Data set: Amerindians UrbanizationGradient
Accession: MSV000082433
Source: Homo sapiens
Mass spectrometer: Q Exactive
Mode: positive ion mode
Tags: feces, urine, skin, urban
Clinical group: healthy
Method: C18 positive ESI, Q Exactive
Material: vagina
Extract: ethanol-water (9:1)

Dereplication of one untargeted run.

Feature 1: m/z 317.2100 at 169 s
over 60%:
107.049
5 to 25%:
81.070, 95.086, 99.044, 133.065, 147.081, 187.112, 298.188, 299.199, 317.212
Main product ions: 187.112 C13H15O+, 133.065 C9H9O+, 107.049 C7H7O+, 99.044 C5H7O2+. The ion is C20H29O3+.

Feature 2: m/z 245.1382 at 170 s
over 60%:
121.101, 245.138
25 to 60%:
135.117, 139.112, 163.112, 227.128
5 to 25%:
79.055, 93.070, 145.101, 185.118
Fragment formulas: 227.128 C12H19O4+, 163.112 C11H15O+, 139.112 C9H15O+, 135.117 C10H15+. Ion C12H21O5+, likely [M+H]+ of C12H20O5; structure open.
Candidates for C12H20O5 [M+H]+, with the chance of each: Pandangolide 1a, CC1CCCCCC(O)C(=O)C(O)CC(=O)O1, p=0.09 | 6-[5-(carboxymethyl)oxolan-2-yl]hexanoic acid, O=C(O)CCCCCC1CCC(CC(=O)O)O1, p=0.05 | O=C(O)CCCCCCCC1OC(=O)CC1O, p=0.03 | none of these, p=0.83

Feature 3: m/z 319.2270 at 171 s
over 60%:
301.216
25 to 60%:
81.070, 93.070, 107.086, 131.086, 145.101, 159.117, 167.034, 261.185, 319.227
Fragments: 301.216 C20H29O2+, 145.101 C11H13+. The ion is C20H31O3+.

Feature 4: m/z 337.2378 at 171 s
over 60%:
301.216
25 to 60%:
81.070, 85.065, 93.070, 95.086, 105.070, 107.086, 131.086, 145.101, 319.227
Peaks explained: 319.227 C20H31O3+, 301.216 C20H29O2+, 145.101 C11H13+, 107.086 C8H11+. The ion is C20H33O4+.

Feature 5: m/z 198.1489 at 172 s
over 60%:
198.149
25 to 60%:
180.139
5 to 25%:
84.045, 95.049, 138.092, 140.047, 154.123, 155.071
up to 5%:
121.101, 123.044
Main product ions: 180.139 C11H18NO+, 154.123 C9H16NO+, 138.092 C8H12NO+, 95.049 C6H7O+, 84.045 C4H6NO+. The ion is C11H20NO2+.
